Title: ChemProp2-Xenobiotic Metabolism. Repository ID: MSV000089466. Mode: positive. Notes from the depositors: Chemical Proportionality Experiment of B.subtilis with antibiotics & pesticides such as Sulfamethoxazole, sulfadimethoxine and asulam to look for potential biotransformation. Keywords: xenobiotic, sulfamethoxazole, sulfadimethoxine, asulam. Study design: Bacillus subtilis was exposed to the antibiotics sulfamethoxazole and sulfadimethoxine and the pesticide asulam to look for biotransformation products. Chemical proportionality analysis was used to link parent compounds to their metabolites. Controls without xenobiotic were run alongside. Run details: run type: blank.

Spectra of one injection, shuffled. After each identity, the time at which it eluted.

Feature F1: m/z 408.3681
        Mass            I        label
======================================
     57.0707          4.1      C4H9+
     71.0860          4.5     C5H11+
     74.0971         56.9
     75.1005          4.6
     89.0603        100.0
    107.0706          9.2   C4H11O3+
    133.0861         37.5
    151.0962          5.0   C6H15O4+
    177.1121          6.4
    195.1231         35.2   C8H19O5+
Feature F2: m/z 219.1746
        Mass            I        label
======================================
     94.0521          3.8
    110.9524          4.4
    119.0857          5.0 C9H11+ loss of C6H12O
    121.1017          6.3 C9H13+ loss of C6H10O
    159.1161          6.3
    177.1279          5.1 C12H17O+ loss of C3H6
    203.1432         24.9 C14H19O+ loss of CH4
    209.1575          4.0
    219.1743        100.0 C15H23O+ (precursor)
Feature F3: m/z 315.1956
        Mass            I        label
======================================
     80.9484          4.0
    147.0803          5.3 C10H11O+ loss of C10H16O2
    171.0804          4.6 C12H11O+ loss of C8H16O2
    187.1119        100.0 C13H15O+ loss of C7H12O2
    199.1116         10.5 C14H15O+ loss of C6H12O2
    213.1275          7.3 C15H17O+ loss of C5H10O2
    218.2589          5.7
    227.1425          5.9 C16H19O+ loss of C4H8O2
    269.1891          8.1
    315.1954         32.5 C20H27O3+ (precursor)
Feature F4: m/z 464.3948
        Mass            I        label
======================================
     57.0706         11.1      C4H9+
     74.0970        100.0    C4H12N+
    132.0557          5.2
    181.1646          3.2
    187.8098          2.8
    248.8753          3.4
    303.3243          5.6
    398.8083          3.4
Feature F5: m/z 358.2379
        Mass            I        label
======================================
     60.0455          6.9    C2H6NO+
     74.0974          4.4    C4H12N+
    133.1017          4.5    C10H13+
    155.0859         14.9    C12H11+
    159.1161         13.8
    173.1338          7.3 C13H17+ loss of C9H15NO3
    197.1337          8.6 C15H17+ loss of C7H15NO3
    211.1485         36.4 C16H19+ loss of C6H13NO3
    253.1949        100.0 C19H25+ loss of C3H7NO3
    299.2004         25.5 C20H27O2+ loss of C2H5NO
Feature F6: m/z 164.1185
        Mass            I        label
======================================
     55.0550          3.7 C4H7+ loss of C5H7N3
     74.9444          3.3
     82.0658         19.6 C5H8N+ loss of C4H6N2
     88.0220          5.3
     91.0579          4.8
     92.0574          5.9
    116.0531          7.1
    123.0918         38.4 C7H11N2+ loss of C2H3N
    152.1875          2.8
    164.1184        100.0 C9H14N3+ (precursor)
Feature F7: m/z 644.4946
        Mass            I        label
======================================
     74.0972         26.3
     87.0445          8.5    C4H7O2+
     89.0603        100.0    C4H9O2+
    133.0863         55.5   C6H13O3+
    177.1125         10.8   C8H17O4+
    303.3416         12.6
Feature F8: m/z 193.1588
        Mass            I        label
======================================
     83.0860         52.8 C6H11+ loss of C7H10O
     93.0704         34.9 C7H9+ loss of C6H12O
     95.0860         67.3 C7H11+ loss of C6H10O
    107.0858         54.7 C8H11+ loss of C5H10O
    109.1016         58.4 C8H13+ loss of C5H8O
    119.0858         39.6 C9H11+ loss of C4H10O
    135.1171         70.3 C10H15+ loss of C3H6O
    137.0963         84.2 C9H13O+ loss of C4H8
    175.1481         36.5 C13H19+ loss of H2O
    193.1590        100.0 C13H21O+ (precursor)
Feature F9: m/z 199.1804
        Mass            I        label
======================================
     55.0550          2.4
     69.0705          5.6 C5H9+ loss of C6H14N2O
     72.0449          6.8 C3H6NO+ loss of C8H17N
     74.0971        100.0 C4H12N+ loss of C7H11NO
     83.0864          8.2 C6H11+ loss of C5H12N2O
    100.0762         30.0 C5H10NO+ loss of C6H13N
    117.1027          2.2
    199.1806         21.3 C11H23N2O+ (precursor)
Feature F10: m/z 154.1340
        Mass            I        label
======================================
     57.0455        100.0 C2H5N2+ loss of C6H11N
     57.0706         13.6 C4H9+ loss of C4H7N3
     71.0610          2.6
     96.0812          3.3
     98.0717         40.5 C4H8N3+ loss of C4H8
    113.1075         12.9 C6H13N2+ loss of C2H3N
    154.1340         65.4 C8H16N3+ (precursor)
Feature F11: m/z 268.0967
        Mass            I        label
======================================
     67.0226          1.2
     67.0259          0.7
     74.0970          0.7
    171.8661          0.7
    184.1121          7.4 C13H14N+ loss of C3O3
    212.1071         21.7 C14H14NO+ loss of C2O2
    219.8275          2.2
    220.8829          1.1
    240.1019          1.7 C15H14NO2+ loss of CO
    268.0969        100.0 C16H14NO3+ (precursor)
Feature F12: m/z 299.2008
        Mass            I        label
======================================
     57.0707          4.0      C4H9+
     74.0969         10.6
    155.0850          6.7 C12H11+ loss of C8H16O2
    169.1007          9.7 C13H13+ loss of C7H14O2
    196.1249          4.5
    197.1327          4.3 C15H17+ loss of C5H10O2
    211.1481        100.0 C16H19+ loss of C4H8O2
    238.1710          4.3
    253.1951         86.3 C19H25+ loss of CH2O2
    299.1999         12.1 C20H27O2+ (precursor)
Feature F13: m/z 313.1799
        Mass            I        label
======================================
     80.9482         12.5
    147.1165         13.4 C11H15+ loss of C9H10O3
    169.1013         13.0 C13H13+ loss of C7H12O3
    185.0962        100.0 C13H13O+ loss of C7H12O2
    197.0957         18.3 C14H13O+ loss of C6H12O2
    211.1111         20.8
    225.1628         12.2
    267.1757         10.6 C19H23O+ loss of CH2O2
    267.2097         13.0
    313.1803         30.7 C20H25O3+ (precursor)
Feature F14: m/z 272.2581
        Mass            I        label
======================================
     57.0705          8.0      C4H9+
     71.0861          5.4     C5H11+
     86.0603         18.2 C4H8NO+ loss of C12H26O
    100.0763         20.2 C5H10NO+ loss of C11H24O
    118.0868          6.6 C5H12NO2+ loss of C11H22
    254.2197          7.9
    254.2480        100.0 C16H32NO+ loss of H2O
    272.2583         45.5 C16H34NO2+ (precursor)
Feature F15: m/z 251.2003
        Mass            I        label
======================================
     81.0704         21.3 C6H9+ loss of C10H18O2
     95.0858         31.5 C7H11+ loss of C9H16O2
     97.0652         41.8 C6H9O+ loss of C10H18O
    107.0858         16.9 C8H11+ loss of C8H16O2
    109.1016         26.2 C8H13+ loss of C8H14O2
    121.1011         17.8 C9H13+ loss of C7H14O2
    125.0601         28.5
    191.1794        100.0 C14H23+ loss of C2H4O2
    233.1892         16.7
    251.2000         22.8 C16H27O2+ (precursor)
Feature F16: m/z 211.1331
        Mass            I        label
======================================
     71.0497         14.7 C4H7O+ loss of C8H12O2
     95.0860          6.7 C7H11+ loss of C5H8O3
    111.0445         20.4 C6H7O2+ loss of C6H12O
    123.0807        100.0 C8H11O+ loss of C4H8O2
    125.0963         17.9 C8H13O+ loss of C4H6O2
    151.1121         12.9 C10H15O+ loss of C2H4O2
    153.0911         86.6 C9H13O2+ loss of C3H6O
    165.1277         10.9 C11H17O+ loss of CH2O2
    193.1223          6.1 C12H17O2+ loss of H2O
    211.1328         85.3 C12H19O3+ (precursor)
Feature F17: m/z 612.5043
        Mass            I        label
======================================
     57.0706         41.8      C4H9+
     69.0705          9.5      C5H9+
     71.0862         34.7     C5H11+
     73.0652         10.2     C4H9O+
     74.0971         44.3
     85.1014         20.5     C6H13+
     89.0602        100.0
    133.0862         41.8
    257.8112          6.5
    303.3365         20.0

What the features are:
F1 (408.3681): Ion formula C22H50NO5+; adduct and structure open. Likely class: Organooxygen compounds. Elutes at 333 s.
F2 (219.1746): Ion formula C15H23O+; adduct and structure open. Elutes at 246 s.
F3 (315.1956): [M+H]+, C20H26O3, C1C(=O)c2cc(C(C)C)ccc2C2(C)CCCC(C)(C(=O)O)C12, 1,4a-dimethyl-9-oxo-7-propan-2-yl-3,4,10,10a-tetrahydro-2H-phenanthrene-1-carboxylic acid [level 2]. Compound class: Lipids and lipid-like molecules / Prenol lipids. Elutes at 297 s.
F4 (464.3948): Ion formula C25H54NO6+; adduct and structure open. This ion alone may not settle the call. Elutes at 331 s.
F5 (358.2379): Ion formula C22H32NO3+; adduct and structure open. Likely class: Prenol lipids. Elutes at 282 s.
F6 (164.1185): Ion formula C9H14N3+; adduct and structure open. Elutes at 17 s.
F7 (644.4946): Ion formula C32H70NO11+; adduct and structure open. Likely class: Organooxygen compounds. Elutes at 315 s.
F8 (193.1588): C13H21O+; most likely C13H20O as [M+H]+. No structure assigned. Elutes at 299 s.
Candidates for C13H20O [M+H]+, with the chance of each: beta-ionone, CC(=O)C=CC1=C(C)CCCC1(C)C: 29%; 2-methyl-3-(2,6,6-trimethylcyclohex-2-en-1-yl)prop-2-enal, CC(C=O)=CC1C(C)=CCCC1(C)C: 4%; 3a,6-dimethyl-6a-propan-2-yl-3,4-dihydro-1H-pentalen-2-one, CC1=CCC2(C)CC(=O)CC12C(C)C: 4%; CC(C)=C1CCC2(C)CC(=O)CC12C: 3%; none of these: 60%
F9 (199.1804): C11H23N2O+; most likely C11H22N2O as [M+H]+. No structure assigned. Likely class: Organic carbonic acids and derivatives. Elutes at 15 s.
Candidates for C11H22N2O [M+H]+, with the chance of each: 3-cyclohexyl-1,1-diethylurea, CCN(CC)C(=O)NC1CCCCC1: 20%; none of these: 80%
F10 (154.1340): C8H16N3+; most likely C8H15N3 as [M+H]+. No structure assigned. Elutes at 3 s.
F11 (268.0967): Ion formula C16H14NO3+; adduct and structure open. Likely class: Coumarins and derivatives. Elutes at 264 s.
Candidates, with the chance of each: Coumarin 343, O=C(O)c1cc2cc3c4c(c2oc1=O)CCCN4CCC3 as [M+H-H2O]+: 30%; Cc1cc(=O)oc2c1c(=O)n1c3c(cccc23)CCC1 as [M+H]+: 4%; none of these: 66%
F12 (299.2008): Ion formula C20H27O2+; adduct and structure open. Elutes at 306 s.
Candidates, with the chance of each: CC(C)c1ccc2c(c1)CC1OC(=O)C3(C)CCCC2(C)C13 as [M+H]+: 8%; CC(C)c1ccc2c(c1)C(O)CC1C(C)(C(=O)O)CCCC21C as [M+H-H2O]+: 4%; CC(C)c1ccc2c(c1)CCC1C3(C)CCCC21C(=O)OC3 as [M+H]+ (in silico): 3%; none of these: 85%
F13 (313.1799): Ion formula C20H25O3+; adduct and structure open. Elutes at 292 s.
F14 (272.2581): C16H34NO2+; most likely C16H33NO2 as [M+H]+. No structure assigned. Elutes at 254 s.
Candidates for C16H33NO2 [M+H]+, with the chance of each: CCCCCCCCCCCCN1CCOC(O)C1 (in silico): 11%; none of these: 89%
F15 (251.2003): Level 3: C16H26O2 | [M+H]+ | Sclareolide or isomer | CC1(C)CCCC2(C)C1CCC1(C)OC(=O)CC12. Class: Organoheterocyclic compounds > Naphthofurans. Elutes at 309 s.
F16 (211.1331): Ion formula C12H19O3+; adduct and structure open. Elutes at 183 s.
F17 (612.5043): Ion formula C32H70NO9+; adduct and structure open. Likely class: Organooxygen compounds. Elutes at 347 s.
